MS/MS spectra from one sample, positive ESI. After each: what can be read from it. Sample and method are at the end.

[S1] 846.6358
strong (>30%): 184.073 [C5H15NO4P+] 787.587 [C47H82NO6P+•]
medium (5-30%): 85.997 146.971 [C3H2NO4P+•] 641.613 663.586 [C49H75+]
weak (<5%): 71.015 85.105 185.187 286.155 648.757
Level 3: PC O-42:7 | C50H88NO7P | [M+H]+. RT = 30.2 min

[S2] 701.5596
strong (>30%): 184.073 [C5H15NO4P+]
medium (5-30%): 185.059 [C12H9O2+] 313.232 339.362 [C23H47O+]
weak (<5%): 86.064 311.304 364.085
[M+H]+ of SM 34:2;O2, C39H77N2O6P (rule-based lipid annotation). RT = 28.8 min

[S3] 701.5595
strong (>30%): 184.074
medium (5-30%): 86.071 89.041 185.132 [C14H17+] 313.145 339.313
weak (<5%): 125.046 298.228 298.943 355.167 356.984 561.572 [C37H73N2O+] 578.693
[M+H]+ of SM 34:2;O2, C39H77N2O6P (rule-based lipid annotation). RT = 32.6 min

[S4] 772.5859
strong (>30%): 184.072 [C5H15NO4P+]
medium (5-30%): 221.071 225.076 [C11H13O5+] 239.070 [C15H11O3+] 295.075 299.067 [C13H16O6P+] 772.593
weak (<5%): 86.068 149.054 167.008 369.133
Ion formula C43H83NO8P+; adduct and structure open. Likely class: Glycerophospholipids. RT = 33.2 min

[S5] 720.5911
strong (>30%): 184.072 [C5H15NO4P+] 598.503
medium (5-30%): 146.906 185.033 186.028 576.615 599.160
weak (<5%): 123.093 581.730 607.439
[M+H]+ of PC O-32:0, C40H82NO7P (rule-based lipid annotation). RT = 28.9 min

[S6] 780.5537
strong (>30%): 146.924 184.072 [C5H15NO4P+] 598.548 722.533
medium (5-30%): 86.012 185.015 576.562 597.593 [C42H77O+]
weak (<5%): 721.501
Lipid: PC 36:5 (C44H78NO8P, [M+H]+). RT = 32.0 min

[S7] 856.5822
strong (>30%): 184.077 314.296 673.490 [C39H71NaO5P+] 797.516
medium (5-30%): 146.951 651.509
weak (<5%): 96.980 185.084 185.891 253.162 286.009 513.208
Lipid PC 40:6 (C48H84NO8P, [M+Na]+); chains and positions are not fixed. This ion alone may not settle the call. RT = 27.9 min

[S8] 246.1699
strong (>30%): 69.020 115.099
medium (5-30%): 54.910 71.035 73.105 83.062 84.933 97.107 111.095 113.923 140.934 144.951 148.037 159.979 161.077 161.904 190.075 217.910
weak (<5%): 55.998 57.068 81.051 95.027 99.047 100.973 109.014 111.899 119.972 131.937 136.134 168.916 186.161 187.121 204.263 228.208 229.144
Ion formula C12H24NO4+; adduct and structure open. RT = 32.9 min

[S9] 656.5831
strong (>30%): 383.323 411.412 439.374 495.538
medium (5-30%): 71.048 [C4H7O+] 80.938 95.111 111.002 127.109 183.231 239.211 467.117 467.461 638.562
weak (<5%): 83.109 97.125 259.109 272.318 290.283 531.744 600.450 639.171
Lipid: TG 36:0 (C39H74O6, [M+NH4]+). Only the total of carbons and double bonds is known. RT = 32.9 min

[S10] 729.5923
strong (>30%): 184.072 [C5H15NO4P+] 339.347
medium (5-30%): 185.031 [C3H10N2O5P+] 392.295 [C27H38NO+]
weak (<5%): 81.086 83.061 95.070 121.114 135.072 265.166 307.251 589.627
[M+H]+ of SM 36:2;O2, C41H81N2O6P (rule-based lipid annotation). Only the total of carbons and double bonds is known. RT = 30.4 min

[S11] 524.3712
strong (>30%): 104.107 [C5H14NO+] 184.012
medium (5-30%): 105.086 185.142 507.174 507.615
weak (<5%): 86.008 109.083 285.206 [C16H29O4+] 334.727 412.234 469.178 508.505
Ion formula C26H55NO7P+; adduct and structure open. Likely class: Glycerophospholipids. RT = 32.6 min

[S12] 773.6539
strong (>30%): 147.014 184.074 315.324 [C20H43O2+] 570.615 592.611 634.702 716.580
medium (5-30%): 70.997 86.117 185.099 264.303 265.211 384.808 426.997 468.888 474.350 510.751 511.077 578.888 616.601 [C41H78NO2+] 651.682
weak (<5%): 225.284 266.289 514.743 593.143 606.036 614.567 615.653 633.636 644.649
Level 3: SM 39:1;O2 | C44H89N2O6P | [M+H]+. RT = 33.2 min

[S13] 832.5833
strong (>30%): 184.072 [C5H15NO4P+] 649.586 773.578
medium (5-30%): 146.923 627.590
weak (<5%): 341.362
PC 40:7, C48H82NO8P, [M+H]+; phosphatidylcholine by its class-specific fragments. RT = 31.5 min

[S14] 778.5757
strong (>30%): 146.969 184.073 [C5H15NO4P+] 597.475 [C38H63NO4+•] 721.505
medium (5-30%): 264.268 [C18H34N+] 575.616
Tentative composition C45H81NO7P+. RT = 29.1 min

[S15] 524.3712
strong (>30%): 104.109 184.073 [C5H15NO4P+] 524.370 [precursor]
medium (5-30%): 85.993 506.333
Ion formula C26H55NO7P+; adduct and structure open. Likely class: Glycerophospholipids. RT = 31.4 min

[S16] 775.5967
strong (>30%): 147.010 184.073 [C5H15NO4P+] 315.348 592.603 [C39H78NO2+] 716.576
medium (5-30%): 86.085 185.042 314.371 570.599 634.663 651.551
weak (<5%): 474.363
Lipid PC 34:2 (C42H80NO8P, [M+NH4]+); chains and positions are not fixed. RT = 31.0 min

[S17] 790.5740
strong (>30%): 184.073 [C5H15NO4P+]
medium (5-30%): 185.087 186.099 731.520
weak (<5%): 86.061 607.462
[M+H]+ of PC O-38:7, C46H80NO7P (rule-based lipid annotation). RT = 33.8 min

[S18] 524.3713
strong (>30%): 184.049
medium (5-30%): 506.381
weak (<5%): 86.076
Ion formula C26H55NO7P+; adduct and structure open. RT = 32.3 min

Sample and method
Source: Homo sapiens
Mass spectrometer: Orbitrap Eclipse
Method: MS/MS in quadrupole linear ion trap
Material: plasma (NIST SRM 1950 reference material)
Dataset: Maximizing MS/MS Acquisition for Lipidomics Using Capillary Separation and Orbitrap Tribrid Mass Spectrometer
Tags: lipidomics, nanoLC, tribrid instrument
